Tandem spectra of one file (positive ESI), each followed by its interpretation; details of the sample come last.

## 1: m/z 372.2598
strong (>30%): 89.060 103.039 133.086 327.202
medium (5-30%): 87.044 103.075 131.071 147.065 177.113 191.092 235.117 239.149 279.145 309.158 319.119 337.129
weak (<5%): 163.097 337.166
C16H38NO8+; most likely C16H34O8 as [M+NH4]+. No structure assigned. Class: Organooxygen compounds. (p = 0.92). Retention time: 3.2 min.
Assigned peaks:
87.044 = C4H7O2+
89.060 = C4H9O2+
103.039 = C4H7O3+
103.075 = C5H11O2+
131.071 = C6H11O3+
133.086 = C6H13O3+
147.065 = C6H11O4+
163.097 = C7H15O4+
177.113 = C8H17O4+ (C8H21NO4 lost)
191.092 = C8H15O5+ (C8H23NO3 lost)
239.149 = C10H23O6+ (C6H15NO2 lost)
327.202 = C14H31O8+ (C2H7N lost)

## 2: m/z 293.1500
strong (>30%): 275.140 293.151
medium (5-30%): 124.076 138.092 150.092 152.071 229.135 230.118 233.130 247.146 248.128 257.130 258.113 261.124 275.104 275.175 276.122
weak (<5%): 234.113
Composition C15H21N2O4+; not identified further. (p = 1.00). Retention time: 3.2 min.
Assigned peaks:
124.076 = C7H10NO+ (C8H11NO3 lost)
138.092 = C8H12NO+ (C7H9NO3 lost)
150.092 = C9H12NO+ (C6H9NO3 lost)
152.071 = C8H10NO2+ (C7H11NO2 lost)
230.118 = C14H16NO2+ (CH5NO2 lost)
233.130 = C13H17N2O2+ (C2H4O2 lost)
234.113 = C13H16NO3+ (C2H5NO lost)
248.128 = C14H18NO3+ (CH3NO lost)
257.130 = C15H17N2O2+ (2 H2O lost)
258.113 = C15H16NO3+ (H2O + NH3 lost)
261.124 = C14H17N2O3+ (CH4O lost)
275.140 = C15H19N2O3+ (H2O lost)
276.122 = C15H18NO4+ (NH3 lost)
293.151 = C15H21N2O4+ precursor

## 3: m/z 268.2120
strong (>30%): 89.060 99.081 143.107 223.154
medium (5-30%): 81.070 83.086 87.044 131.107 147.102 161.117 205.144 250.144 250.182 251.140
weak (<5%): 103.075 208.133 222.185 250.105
C12H30NO5+; most likely C12H26O5 as [M+NH4]+. No structure assigned. Class: Organooxygen compounds. (p = 0.90). Retention time: 3.2 min.
Assigned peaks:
81.070 = C6H9+ (C6H21NO5 lost)
83.086 = C6H11+ (C6H19NO5 lost)
87.044 = C4H7O2+ (C8H23NO3 lost)
89.060 = C4H9O2+ (C8H21NO3 lost)
99.081 = C6H11O+ (C6H19NO4 lost)
103.075 = C5H11O2+ (C7H19NO3 lost)
131.107 = C7H15O2+ (C5H15NO3 lost)
143.107 = C8H15O2+ (C4H15NO3 lost)
147.102 = C7H15O3+ (C5H15NO2 lost)
205.144 = C10H21O4+ (C2H9NO lost)
223.154 = C10H23O5+ (C2H7N lost)

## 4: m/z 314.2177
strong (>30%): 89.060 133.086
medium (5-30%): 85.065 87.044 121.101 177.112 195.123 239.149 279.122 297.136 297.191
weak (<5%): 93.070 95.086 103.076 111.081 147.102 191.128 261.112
C13H32NO7+; most likely C13H28O7 as [M+NH4]+. No structure assigned. Class: Organooxygen compounds. (p = 0.97). Retention time: 3.2 min.
Possible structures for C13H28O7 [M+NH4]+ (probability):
0.30 hexaethylene glycol monomethyl ether, COCCOCCOCCOCCOCCOCCO
0.25 OCCCOCCOCCOCCOCCOCCO
0.07 CC(O)COCCOCCOCCOCCOCCO
0.38 other
Assigned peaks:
85.065 = C5H9O+
87.044 = C4H7O2+
89.060 = C4H9O2+
133.086 = C6H13O3+ (C7H19NO4 lost)
147.102 = C7H15O3+ (C6H17NO4 lost)
195.123 = C8H19O5+ (C5H13NO2 lost)
239.149 = C10H23O6+ (C3H9NO lost)
297.191 = C13H29O7+ (NH3 lost)

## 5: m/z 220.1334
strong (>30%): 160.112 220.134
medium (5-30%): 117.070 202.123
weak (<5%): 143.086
Composition C13H18NO2+; not identified further. (p = 0.99). Retention time: 3.2 min.
Possible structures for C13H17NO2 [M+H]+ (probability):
0.30 methyl (2S,5R)-5-benzylpyrrolidine-2-carboxylate, COC(=O)C1CCC(Cc2ccccc2)N1
0.03 methyl 6-phenylpiperidine-2-carboxylate, COC(=O)C1CCCC(c2ccccc2)N1
0.67 other
Assigned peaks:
117.070 = C9H9+ (C4H9NO2 lost)
160.112 = C11H14N+ (C2H4O2 lost)
202.123 = C13H16NO+ (H2O lost)
220.134 = C13H18NO2+ precursor

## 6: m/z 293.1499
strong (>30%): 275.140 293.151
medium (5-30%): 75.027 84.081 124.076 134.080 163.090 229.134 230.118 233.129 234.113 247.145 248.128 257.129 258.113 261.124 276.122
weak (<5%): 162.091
Composition C15H21N2O4+; not identified further. (p = 1.00). Retention time: 3.3 min.
Assigned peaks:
84.081 = C5H10N+
124.076 = C7H10NO+ (C8H11NO3 lost)
162.091 = C10H12NO+ (C5H9NO3 lost)
229.134 = C14H17N2O+ (CH2O2 + H2O lost)
230.118 = C14H16NO2+ (CH5NO2 lost)
233.129 = C13H17N2O2+ (C2H4O2 lost)
234.113 = C13H16NO3+ (C2H5NO lost)
247.145 = C14H19N2O2+ (CH2O2 lost)
248.128 = C14H18NO3+ (CH3NO lost)
257.129 = C15H17N2O2+ (2 H2O lost)
258.113 = C15H16NO3+ (H2O + NH3 lost)
261.124 = C14H17N2O3+ (CH4O lost)
275.140 = C15H19N2O3+ (H2O lost)
293.151 = C15H21N2O4+ precursor

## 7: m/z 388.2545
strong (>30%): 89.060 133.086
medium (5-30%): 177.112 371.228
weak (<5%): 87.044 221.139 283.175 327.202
Octaethylene glycol, OCCOCCOCCOCCOCCOCCOCCOCCO; C16H34O9, [M+NH4]+. No standard was run. Class: Organooxygen compounds. (p = 0.91). Retention time: 3.4 min.
Possible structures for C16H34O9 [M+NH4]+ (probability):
0.91 Octaethylene glycol, OCCOCCOCCOCCOCCOCCOCCOCCO
0.09 other
Assigned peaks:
89.060 = C4H9O2+ (*CCOCCO)
133.086 = C6H13O3+ (*CCOCCOCCO)
177.112 = C8H17O4+ (*CCOCCOCCOCCO)
371.228 = C16H35O9+ (NH3 lost)

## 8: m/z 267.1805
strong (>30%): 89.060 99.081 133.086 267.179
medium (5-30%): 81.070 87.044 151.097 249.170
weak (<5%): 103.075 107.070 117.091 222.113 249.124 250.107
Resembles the [M+H]+ spectrum of Tetraethyleneglycol monobutyl ether (CCCCOCCOCCOCCOCCO, m/z 251.1853); the precursor differs by +O. (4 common, 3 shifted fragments) Ion C12H27O6+, neutral C12H26O6. Treat the relationship as a lead only. Retention time: 3.4 min.
Assigned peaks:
87.044 = C4H7O2+ (C8H20O4 lost)
89.060 = C4H9O2+ (C8H18O4 lost)
99.081 = C6H11O+ (C6H16O5 lost)
103.075 = C5H11O2+ (C7H16O4 lost)
107.070 = C4H11O3+ (C8H16O3 lost)
117.091 = C6H13O2+ (C6H14O4 lost)
133.086 = C6H13O3+ (C6H14O3 lost)
151.097 = C6H15O4+ (C6H12O2 lost)
267.179 = C12H27O6+ precursor

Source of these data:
Source given for the study: Ocean Environmental Samples
Mass spectrometer: Q Exactive
Method: Q Exactive
Data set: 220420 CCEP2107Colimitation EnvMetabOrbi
Tags: Ocean
